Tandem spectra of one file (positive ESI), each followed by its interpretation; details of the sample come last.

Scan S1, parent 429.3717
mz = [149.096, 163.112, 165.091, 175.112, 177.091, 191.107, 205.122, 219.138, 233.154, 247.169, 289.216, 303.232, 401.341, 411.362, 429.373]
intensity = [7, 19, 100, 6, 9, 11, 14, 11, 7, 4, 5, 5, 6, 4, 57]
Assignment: The ion is C29H49O2+. Likely class: Prenol lipids. Eluted at 16.0 min.
Assigned peaks: 149.096 = C10H13O+; 163.112 = C11H15O+; 165.091 = C10H13O2+; 175.112 = C12H15O+; 177.091 = C11H13O2+; 191.107 = C12H15O2+; 205.122 = C13H17O2+; 219.138 = C14H19O2+; 233.154 = C15H21O2+; 247.169 = C16H23O2+; 289.216 = C19H29O2+; 303.232 = C20H31O2+; 401.341 = C27H45O2+ (loss of C2H4); 411.362 = C29H47O+ (loss of H2O); 429.373 = precursor

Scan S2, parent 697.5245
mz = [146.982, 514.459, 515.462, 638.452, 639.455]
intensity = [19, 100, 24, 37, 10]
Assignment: Lipid SM 32:1;O2 (C37H75N2O6P, [M+Na]+); chains and positions are not fixed. Eluted at 16.0 min.
Assigned peaks: 146.982 = C2H5NaO4P+; 638.452 = C34H66NNaO6P+ (loss of C3H9N)

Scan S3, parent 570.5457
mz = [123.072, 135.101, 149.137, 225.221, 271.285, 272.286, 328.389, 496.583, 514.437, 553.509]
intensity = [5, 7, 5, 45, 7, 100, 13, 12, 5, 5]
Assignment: No confident match or formula. Eluted at 16.0 min.

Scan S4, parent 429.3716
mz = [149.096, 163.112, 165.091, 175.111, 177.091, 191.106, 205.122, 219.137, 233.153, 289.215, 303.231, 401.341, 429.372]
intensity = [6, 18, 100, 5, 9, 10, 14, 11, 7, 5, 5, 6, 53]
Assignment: The ion is C29H49O2+. Likely class: Prenol lipids. Eluted at 16.1 min.
Assigned peaks: 149.096 = C10H13O+; 163.112 = C11H15O+; 165.091 = C10H13O2+; 175.111 = C12H15O+; 177.091 = C11H13O2+; 191.106 = C12H15O2+; 205.122 = C13H17O2+; 219.137 = C14H19O2+; 233.153 = C15H21O2+; 289.215 = C19H29O2+; 303.231 = C20H31O2+; 401.341 = C27H45O2+ (loss of C2H4); 429.372 = precursor

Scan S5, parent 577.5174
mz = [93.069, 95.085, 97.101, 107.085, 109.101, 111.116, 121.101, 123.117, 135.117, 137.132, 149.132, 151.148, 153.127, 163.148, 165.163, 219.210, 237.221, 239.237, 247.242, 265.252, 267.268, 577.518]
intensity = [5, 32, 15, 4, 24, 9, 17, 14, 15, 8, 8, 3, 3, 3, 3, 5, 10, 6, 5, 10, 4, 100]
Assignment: The ion is C37H69O4+. Likely class: Glycerolipids. Eluted at 16.9 min.
Assigned peaks: 93.069 = C7H9+; 95.085 = C7H11+; 97.101 = C7H13+; 107.085 = C8H11+; 109.101 = C8H13+; 111.116 = C8H15+; 121.101 = C9H13+; 123.117 = C9H15+; 135.117 = C10H15+; 137.132 = C10H17+; 149.132 = C11H17+; 151.148 = C11H19+; 153.127 = C10H17O+; 163.148 = C12H19+; 165.163 = C12H21+; 219.210 = C16H27+; 237.221 = C16H29O+; 239.237 = C16H31O+; 247.242 = C18H31+; 265.252 = C18H33O+; 267.268 = C18H35O+; 577.518 = precursor

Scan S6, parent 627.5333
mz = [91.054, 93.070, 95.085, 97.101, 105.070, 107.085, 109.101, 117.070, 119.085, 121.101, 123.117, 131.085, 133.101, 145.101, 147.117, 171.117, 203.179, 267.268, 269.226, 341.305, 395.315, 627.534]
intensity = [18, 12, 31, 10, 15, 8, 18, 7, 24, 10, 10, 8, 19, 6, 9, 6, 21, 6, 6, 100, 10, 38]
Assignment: The ion is C41H71O4+. Likely class: Glycerolipids. Eluted at 17.1 min.
Assigned peaks: 91.054 = C7H7+; 93.070 = C7H9+; 95.085 = C7H11+; 97.101 = C7H13+; 105.070 = C8H9+; 107.085 = C8H11+; 109.101 = C8H13+; 117.070 = C9H9+; 119.085 = C9H11+; 121.101 = C9H13+; 123.117 = C9H15+; 131.085 = C10H11+; 133.101 = C10H13+; 145.101 = C11H13+; 147.117 = C11H15+; 171.117 = C13H15+; 203.179 = C15H23+; 267.268 = C18H35O+; 269.226 = C20H29+; 341.305 = C21H41O3+; 395.315 = C24H43O4+; 627.534 = precursor

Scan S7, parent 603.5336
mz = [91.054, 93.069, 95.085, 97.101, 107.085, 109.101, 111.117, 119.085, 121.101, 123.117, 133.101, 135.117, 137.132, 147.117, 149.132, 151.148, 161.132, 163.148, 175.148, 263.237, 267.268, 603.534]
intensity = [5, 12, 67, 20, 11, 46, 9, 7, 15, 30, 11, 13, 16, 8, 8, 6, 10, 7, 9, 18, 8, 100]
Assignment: C39H71O4+; most likely C39H72O5 as [M+H-H2O]+. No structure assigned. Likely class: Glycerolipids. Eluted at 17.2 min.
Assigned peaks: 91.054 = C7H7+; 93.069 = C7H9+; 95.085 = C7H11+; 97.101 = C7H13+; 107.085 = C8H11+; 109.101 = C8H13+; 111.117 = C8H15+; 119.085 = C9H11+; 121.101 = C9H13+; 123.117 = C9H15+; 133.101 = C10H13+; 135.117 = C10H15+; 137.132 = C10H17+; 147.117 = C11H15+; 149.132 = C11H17+; 151.148 = C11H19+; 161.132 = C12H17+; 163.148 = C12H19+; 175.148 = C13H19+; 263.237 = C18H31O+; 267.268 = C18H35O+; 603.534 = precursor

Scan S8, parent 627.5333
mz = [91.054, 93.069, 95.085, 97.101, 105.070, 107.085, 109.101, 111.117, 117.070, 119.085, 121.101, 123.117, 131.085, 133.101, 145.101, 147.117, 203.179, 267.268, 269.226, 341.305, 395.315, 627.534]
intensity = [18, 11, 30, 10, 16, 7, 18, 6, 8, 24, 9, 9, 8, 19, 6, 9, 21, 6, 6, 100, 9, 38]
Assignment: The ion is C41H71O4+. Likely class: Glycerolipids. Eluted at 17.2 min.
Assigned peaks: 91.054 = C7H7+; 93.069 = C7H9+; 95.085 = C7H11+; 97.101 = C7H13+; 105.070 = C8H9+; 107.085 = C8H11+; 109.101 = C8H13+; 111.117 = C8H15+; 117.070 = C9H9+; 119.085 = C9H11+; 121.101 = C9H13+; 123.117 = C9H15+; 131.085 = C10H11+; 133.101 = C10H13+; 145.101 = C11H13+; 147.117 = C11H15+; 203.179 = C15H23+; 267.268 = C18H35O+; 269.226 = C20H29+; 341.305 = C21H41O3+; 395.315 = C24H43O4+; 627.534 = precursor

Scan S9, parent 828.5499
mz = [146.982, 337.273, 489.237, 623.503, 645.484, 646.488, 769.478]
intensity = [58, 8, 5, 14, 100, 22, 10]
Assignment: C46H80NNaO8P+; most likely C46H80NO8P as [M+Na]+. No structure assigned. Likely class: Glycerophospholipids. Eluted at 17.4 min.
Assigned peaks: 146.982 = C2H5NaO4P+; 337.273 = C21H37O3+; 489.237 = C25H39NaO6P+; 623.503 = C41H67O4+; 769.478 = C43H71NaO8P+ (loss of C3H9N)

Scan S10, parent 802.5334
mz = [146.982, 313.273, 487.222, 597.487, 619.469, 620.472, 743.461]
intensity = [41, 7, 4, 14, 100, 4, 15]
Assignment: C44H78NNaO8P+; most likely C44H78NO8P as [M+Na]+. No structure assigned. Likely class: Glycerophospholipids. Eluted at 17.4 min.
Assigned peaks: 146.982 = C2H5NaO4P+; 313.273 = C19H37O3+; 487.222 = C25H37NaO6P+; 597.487 = C39H65O4+; 743.461 = C41H69NaO8P+ (loss of C3H9N)

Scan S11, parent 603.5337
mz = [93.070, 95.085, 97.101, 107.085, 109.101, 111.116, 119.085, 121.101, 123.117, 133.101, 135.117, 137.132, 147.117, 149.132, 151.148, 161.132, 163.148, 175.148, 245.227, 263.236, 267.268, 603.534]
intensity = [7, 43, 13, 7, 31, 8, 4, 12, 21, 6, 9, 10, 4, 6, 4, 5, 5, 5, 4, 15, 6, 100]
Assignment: C39H71O4+; most likely C39H72O5 as [M+H-H2O]+. No structure assigned. Likely class: Glycerolipids. Eluted at 17.5 min.
Assigned peaks: 93.070 = C7H9+; 95.085 = C7H11+; 97.101 = C7H13+; 107.085 = C8H11+; 109.101 = C8H13+; 111.116 = C8H15+; 119.085 = C9H11+; 121.101 = C9H13+; 123.117 = C9H15+; 133.101 = C10H13+; 135.117 = C10H15+; 137.132 = C10H17+; 147.117 = C11H15+; 149.132 = C11H17+; 151.148 = C11H19+; 161.132 = C12H17+; 163.148 = C12H19+; 175.148 = C13H19+; 245.227 = C18H29+; 263.236 = C18H31O+; 267.268 = C18H35O+; 603.534 = precursor

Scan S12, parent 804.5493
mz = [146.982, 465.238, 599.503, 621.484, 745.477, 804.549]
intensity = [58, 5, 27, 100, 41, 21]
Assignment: C44H80NNaO8P+; most likely C44H80NO8P as [M+Na]+. No structure assigned. Likely class: Glycerophospholipids. Eluted at 17.6 min.
Assigned peaks: 146.982 = C2H5NaO4P+; 599.503 = C39H67O4+; 745.477 = C41H71NaO8P+ (loss of C3H9N); 804.549 = precursor

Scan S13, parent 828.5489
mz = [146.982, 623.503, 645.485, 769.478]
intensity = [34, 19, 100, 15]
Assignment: C46H80NNaO8P+; most likely C46H80NO8P as [M+Na]+. No structure assigned. Likely class: Glycerophospholipids. Eluted at 18.3 min.
Assigned peaks: 146.982 = C2H5NaO4P+; 623.503 = C41H67O4+; 769.478 = C43H71NaO8P+ (loss of C3H9N)

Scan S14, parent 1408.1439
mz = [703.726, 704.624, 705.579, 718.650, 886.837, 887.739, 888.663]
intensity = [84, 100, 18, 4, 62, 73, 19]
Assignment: No annotation. Eluted at 18.3 min.

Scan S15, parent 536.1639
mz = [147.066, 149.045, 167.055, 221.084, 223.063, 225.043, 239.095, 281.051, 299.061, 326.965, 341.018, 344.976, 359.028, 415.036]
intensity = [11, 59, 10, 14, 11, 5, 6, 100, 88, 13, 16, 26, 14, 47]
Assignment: Not annotated. Eluted at 18.7 min.

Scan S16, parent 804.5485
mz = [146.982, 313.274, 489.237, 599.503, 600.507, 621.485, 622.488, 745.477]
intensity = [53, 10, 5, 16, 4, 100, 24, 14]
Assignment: C44H80NNaO8P+; most likely C44H80NO8P as [M+Na]+. No structure assigned. Likely class: Glycerophospholipids. Eluted at 18.7 min.
Assigned peaks: 146.982 = C2H5NaO4P+; 313.274 = C19H37O3+; 489.237 = C25H39NaO6P+; 599.503 = C39H67O4+; 745.477 = C41H71NaO8P+ (loss of C3H9N)

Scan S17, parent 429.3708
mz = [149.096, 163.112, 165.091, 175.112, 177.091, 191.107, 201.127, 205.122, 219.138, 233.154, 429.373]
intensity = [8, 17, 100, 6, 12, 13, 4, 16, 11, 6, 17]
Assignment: The ion is C29H49O2+. Likely class: Prenol lipids. Eluted at 19.1 min.
Assigned peaks: 149.096 = C10H13O+; 163.112 = C11H15O+; 165.091 = C10H13O2+; 175.112 = C12H15O+; 177.091 = C11H13O2+; 191.107 = C12H15O2+; 201.127 = C14H17O+; 205.122 = C13H17O2+; 219.138 = C14H19O2+; 233.154 = C15H21O2+; 429.373 = precursor

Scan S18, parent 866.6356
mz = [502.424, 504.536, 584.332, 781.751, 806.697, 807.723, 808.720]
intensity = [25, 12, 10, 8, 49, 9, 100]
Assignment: Unassigned. Eluted at 19.3 min.

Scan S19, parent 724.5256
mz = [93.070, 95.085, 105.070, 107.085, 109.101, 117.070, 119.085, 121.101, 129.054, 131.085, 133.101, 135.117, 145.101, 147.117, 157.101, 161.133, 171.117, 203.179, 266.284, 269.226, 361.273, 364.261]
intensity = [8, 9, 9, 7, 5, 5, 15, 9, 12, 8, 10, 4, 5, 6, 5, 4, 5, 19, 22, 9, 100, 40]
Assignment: The ion is C41H75NO7P+. Likely class: Glycerophospholipids. Eluted at 20.2 min.
Assigned peaks: 93.070 = C7H9+; 95.085 = C7H11+; 105.070 = C8H9+; 107.085 = C8H11+; 109.101 = C8H13+; 117.070 = C9H9+; 119.085 = C9H11+; 121.101 = C9H13+; 129.054 = C6H9O3+; 131.085 = C10H11+; 133.101 = C10H13+; 135.117 = C10H15+; 145.101 = C11H13+; 147.117 = C11H15+; 157.101 = C12H13+; 161.133 = C12H17+; 171.117 = C13H15+; 203.179 = C15H23+; 266.284 = C18H36N+; 269.226 = C20H29+; 361.273 = C23H37O3+; 364.261 = C18H39NO4P+

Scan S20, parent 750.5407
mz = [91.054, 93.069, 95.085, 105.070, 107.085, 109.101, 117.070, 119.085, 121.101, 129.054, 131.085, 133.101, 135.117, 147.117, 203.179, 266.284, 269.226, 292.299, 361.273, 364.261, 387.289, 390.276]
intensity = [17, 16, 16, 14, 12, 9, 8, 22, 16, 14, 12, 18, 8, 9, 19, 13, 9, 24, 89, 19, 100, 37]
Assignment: The ion is C43H77NO7P+. Likely class: Glycerophospholipids. Eluted at 20.4 min.
Assigned peaks: 91.054 = C7H7+; 93.069 = C7H9+; 95.085 = C7H11+; 105.070 = C8H9+; 107.085 = C8H11+; 109.101 = C8H13+; 117.070 = C9H9+; 119.085 = C9H11+; 121.101 = C9H13+; 129.054 = C6H9O3+; 131.085 = C10H11+; 133.101 = C10H13+; 135.117 = C10H15+; 147.117 = C11H15+; 203.179 = C15H23+; 266.284 = C18H36N+; 269.226 = C20H29+; 292.299 = C20H38N+; 361.273 = C23H37O3+; 364.261 = C18H39NO4P+; 387.289 = C25H39O3+; 390.276 = C20H41NO4P+

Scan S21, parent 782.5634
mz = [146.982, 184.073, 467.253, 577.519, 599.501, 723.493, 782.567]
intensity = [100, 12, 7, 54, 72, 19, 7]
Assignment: Lipid PC 34:1 (C42H82NO8P, [M+Na]+); chains and positions are not fixed. Eluted at 20.4 min.
Assigned peaks: 146.982 = C2H5NaO4P+; 467.253 = C23H41NaO6P+; 577.519 = C37H69O4+; 723.493 = C39H73NaO8P+ (loss of C3H9N); 782.567 = precursor

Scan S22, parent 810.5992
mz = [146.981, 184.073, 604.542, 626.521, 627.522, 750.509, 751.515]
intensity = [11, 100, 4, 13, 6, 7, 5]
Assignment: C46H85NO8P+; most likely C46H84NO8P as [M+H]+. No structure assigned. Likely class: Glycerophospholipids. Eluted at 21.0 min.
Assigned peaks: 184.073 = C5H15NO4P+; 604.542 = C35H75NO4P+

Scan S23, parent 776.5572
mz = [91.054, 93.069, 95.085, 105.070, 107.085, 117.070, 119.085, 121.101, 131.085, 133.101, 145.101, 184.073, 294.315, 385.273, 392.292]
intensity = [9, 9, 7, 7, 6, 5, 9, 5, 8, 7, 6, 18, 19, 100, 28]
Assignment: The ion is C45H79NO7P+. Likely class: Glycerophospholipids. Eluted at 21.6 min.
Assigned peaks: 91.054 = C7H7+; 93.069 = C7H9+; 95.085 = C7H11+; 105.070 = C8H9+; 107.085 = C8H11+; 117.070 = C9H9+; 119.085 = C9H11+; 121.101 = C9H13+; 131.085 = C10H11+; 133.101 = C10H13+; 145.101 = C11H13+; 184.073 = C5H15NO4P+; 294.315 = C20H40N+; 385.273 = C25H37O3+; 392.292 = C20H43NO4P+

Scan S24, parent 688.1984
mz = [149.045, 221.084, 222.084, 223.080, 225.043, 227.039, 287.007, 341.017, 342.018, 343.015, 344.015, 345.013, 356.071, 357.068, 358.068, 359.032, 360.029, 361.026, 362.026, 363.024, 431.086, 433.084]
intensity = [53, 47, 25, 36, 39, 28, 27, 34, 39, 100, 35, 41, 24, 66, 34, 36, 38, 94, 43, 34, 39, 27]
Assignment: Unknown. Eluted at 21.8 min.

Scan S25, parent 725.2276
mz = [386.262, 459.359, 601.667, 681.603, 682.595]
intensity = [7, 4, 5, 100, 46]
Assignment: Unassigned. Eluted at 21.8 min.

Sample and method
Mass spectrometer: LTQ Velos ETD
Method: LC-MS/MS lipidomics positive mode
Run type: pooled QC
Data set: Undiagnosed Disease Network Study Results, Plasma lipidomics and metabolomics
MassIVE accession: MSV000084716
